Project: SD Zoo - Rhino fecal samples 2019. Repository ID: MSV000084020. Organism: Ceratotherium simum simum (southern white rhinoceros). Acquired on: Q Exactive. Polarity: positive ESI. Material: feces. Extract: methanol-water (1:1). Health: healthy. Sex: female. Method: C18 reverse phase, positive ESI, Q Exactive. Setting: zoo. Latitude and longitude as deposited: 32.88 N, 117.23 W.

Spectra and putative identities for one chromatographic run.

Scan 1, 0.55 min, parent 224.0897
strong (>30%): 206.0790 [C9H13NNaO3+ (H2O lost)] 207.1132 224.0901 [C9H15NNaO4+ (precursor)]
medium (5-30%): 55.0548 [C4H7+] 101.0602 [C5H9O2+] 120.0810 [C8H10N+] 123.0920 124.0753 [C7H10NO+] 163.0392 178.0864 178.1223 207.0822
weak (<5%): 56.0499 74.9840 83.0491 [C5H7O+] 84.0814 87.0441 93.0699 [C7H9+] 107.0497 [C7H7O+] 136.1118 164.0418 165.0548 [C9H9O3+ (H6NNaO lost)] 165.0910 177.0546 180.0654 196.0966 198.0936 205.0977 206.0475
Annotation?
Composition C9H15NNaO4+; not identified further. Another ion of the same compound would help confirm this.

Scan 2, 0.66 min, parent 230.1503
strong (>30%): 86.0966 [C5H12N+] 116.0708 [C5H10NO2+] 230.1501 [C10H20N3O3+ (precursor)]
medium (5-30%): 70.0655 [C4H8N+] 72.0812 [C4H10N+] 84.0810 [C5H10N+] 87.0442 [C4H7O2+] 130.1226 [C7H16NO+] 198.1238 [C9H16N3O2+ (CH4O lost)] 212.1398 [C10H18N3O2+ (H2O lost)]
weak (<5%): 69.0706 75.9740 166.0855 184.0993 194.0051
Best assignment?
Composition C10H20N3O3+; not identified further. Class: Carboxylic acids and derivatives.

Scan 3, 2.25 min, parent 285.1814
strong (>30%): 285.1829 [C14H25N2O4+ (precursor)]
medium (5-30%): 101.0599 [C5H9O2+] 108.0812 [C7H10N+] 168.1018 [C9H14NO2+] 210.0629
weak (<5%): 90.9822 146.0503
Which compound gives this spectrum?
Composition C14H25N2O4+; not identified further. Another ion of the same compound would help confirm this.

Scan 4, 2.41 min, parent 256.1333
strong (>30%): 140.0685 156.0812 [C11H10N+] 256.1336 [C16H18NO2+ (precursor)]
medium (5-30%): 54.0815 55.0547 [C4H7+] 83.0493 [C5H7O+] 101.0600 [C5H9O2+] 232.9295
Identity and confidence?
C16H18NO2+; most likely C16H18NO2 as [M]+. No structure assigned.
Structure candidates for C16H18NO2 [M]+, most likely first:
O=C(O)CCCC[n+]1ccc(-c2ccccc2)cc1 (in silico) 0.18
O=C(O)CCCC[n+]1cccc(-c2ccccc2)c1 (in silico) 0.03
none of these 0.79

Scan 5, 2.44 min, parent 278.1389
strong (>30%): 70.0655 [C4H8N+] 120.0808 [C8H10N+] 278.1385 [C15H20NO4+ (precursor)]
medium (5-30%): 93.1292 130.0864 [C6H12NO2+]
What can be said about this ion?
Composition C15H20NO4+; not identified further.

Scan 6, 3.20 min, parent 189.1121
strong (>30%): 97.1013 [C7H13+ (C2H4O4 lost)] 125.0962 [C8H13O+ (CH2O2 + H2O lost)] 189.1122 [C9H17O4+ (precursor)]
medium (5-30%): 55.0548 [C4H7+] 67.0547 [C5H7+] 69.0338 [C4H5O+] 69.0702 [C5H9+] 79.0546 [C6H7+] 81.0700 [C6H9+] 83.0857 [C6H11+] 105.0696 107.0856 [C8H11+ (CH6O4 lost)] 135.0805 [C9H11O+ (3 H2O lost)] 162.0550
weak (<5%): 83.0498 [C5H7O+] 93.0696 [C7H9+ (C2H8O4 lost)] 98.1043 119.0853 124.1042 138.0756 143.1068 [C8H15O2+ (CH2O2 lost)] 147.0807 161.0964 178.0287 187.0338
Which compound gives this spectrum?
[M+H]+, C9H16O4, O=C(O)CCCCCCCC(=O)O, Azelaic acid [level 2]

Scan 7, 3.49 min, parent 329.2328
strong (>30%): 81.0701 [C6H9+] 95.0857 [C7H11+] 107.0858 [C8H11+] 125.0962 [C8H13O+] 275.2015 [C18H27O2+ (3 H2O lost)] 293.2116 [C18H29O3+ (2 H2O lost)]
medium (5-30%): 55.0184 [C3H3O+] 55.0547 [C4H7+] 67.0547 [C5H7+] 69.0703 [C5H9+] 79.0547 [C6H7+] 83.0491 [C5H7O+] 83.0858 [C6H11+] 93.0699 [C7H9+] 95.0493 [C6H7O+] 97.0647 [C6H9O+] 97.1014 [C7H13+] 99.0808 [C6H11O+] 105.0698 [C8H9+] 109.1014 [C8H13+] 111.0808 [C7H11O+] 119.0857 [C9H11+] 121.1014 [C9H13+] 123.0437 [C7H7O2+] 131.0854 [C10H11+] 133.1013 [C10H13+] 135.1169 [C10H15+] 145.1011 [C11H13+] 147.1173 [C11H15+] 149.0964 [C10H13O+] 163.1123 [C11H15O+] 177.1275 [C12H17O+] 189.1119 [C9H17O4+] 237.1492 257.1911 [C18H25O+ (H8O4 lost)] 311.2238
Which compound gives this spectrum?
Composition C18H33O5+; not identified further.

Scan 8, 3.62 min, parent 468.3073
strong (>30%): 110.0715 [C5H8N3+] 156.0770 [C6H10N3O2+] 468.3075 [C24H42N3O6+ (precursor)]
medium (5-30%): 95.0602 [C5H7N2+]
weak (<5%): 90.9557 111.0022 175.8679
What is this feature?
Composition C24H42N3O6+; not identified further. Class: Carboxylic acids and derivatives.

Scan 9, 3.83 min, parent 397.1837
strong (>30%): 397.1801 [C18H30NaO8+ (precursor)]
medium (5-30%): 68.8905 123.0421 [C5H8NaO2+] 137.0580 [C6H10NaO2+] 193.1219 [C12H17O2+] 209.0787 [C9H14NaO4+]
What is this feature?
Composition C18H30NaO8+; not identified further.
Structure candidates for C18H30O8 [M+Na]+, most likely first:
tetraethyl hexane-1,1,6,6-tetracarboxylate, CCOC(=O)C(CCCCC(C(=O)OCC)C(=O)OCC)C(=O)OCC 0.37
none of these 0.63

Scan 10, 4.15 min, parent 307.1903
strong (>30%): 135.0805 [C9H11O+] 289.1802 [C18H25O3+ (H2O lost)] 307.1895 [C18H27O4+ (precursor)]
medium (5-30%): 69.0704 [C5H9+] 81.0701 [C6H9+] 83.0857 [C6H11+] 93.0699 [C7H9+] 95.0493 [C6H7O+] 95.0857 [C7H11+] 97.1014 105.0700 [C8H9+] 107.0856 [C8H11+] 109.0650 [C7H9O+] 119.0859 [C9H11+] 121.0651 [C8H9O+] 121.1013 [C9H13+] 123.0807 [C8H11O+] 125.0966 [C8H13O+] 133.1011 [C10H13+] 137.0966 [C9H13O+] 145.1014 [C11H13+] 147.0809 [C10H11O+] 149.0962 [C10H13O+] 151.0751 [C9H11O2+] 157.1015 [C12H13+] 159.0809 161.0961 [C11H13O+] 163.1114 [C11H15O+] 171.1173 [C13H15+] 187.1118 [C13H15O+] 213.1285 243.1748 [C17H23O+ (CH2O2 + H2O lost)] 253.1597 261.1850 [C17H25O2+ (CH2O2 lost)] 271.1693 [C18H23O2+ (2 H2O lost)] 288.1954
What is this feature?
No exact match. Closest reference: 12,15-dihydroxy-7-methyl-8-oxabicyclo[11.3.0]hexadeca-2,10-dien-9-one, CC1CCCC=CC2CC(O)CC2C(O)C=CC(=O)O1 ([M+H-H2O]+ 263.1642), shifted by +44.0262 (+C2H4O). Ion formula C18H27O4+. Treat the relationship as a lead only.

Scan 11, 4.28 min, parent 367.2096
strong (>30%): 367.2117 [C18H32NaO6+ (precursor)]
medium (5-30%): 123.0415 [C5H8NaO2+] 237.1104 [C11H18NaO4+] 349.1991 [C18H30NaO5+ (H2O lost)]
weak (<5%): 55.9971 56.9193 162.9815
Best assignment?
Composition C18H32NaO6+; not identified further.

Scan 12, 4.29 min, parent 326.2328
strong (>30%): 290.2115 [C18H28NO2+ (2 H2O lost)] 308.2218 [C18H30NO3+ (H2O lost)]
medium (5-30%): 67.0545 [C5H7+] 81.0701 [C6H9+] 83.0494 [C5H7O+] 91.0543 [C7H7+] 93.0701 [C7H9+] 95.0855 [C7H11+] 101.9159 104.9172 105.0699 [C8H9+] 107.0486 [C7H7O+] 107.0854 [C8H11+] 123.0428 124.0758 [C7H10NO+] 133.1017 [C10H13+] 135.1167 [C10H15+] 138.0917 [C8H12NO+] 147.1165 [C11H15+] 160.9720 198.8446 277.7507 326.2326 [C18H32NO4+ (precursor)]
What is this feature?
Composition C18H32NO4+; not identified further.
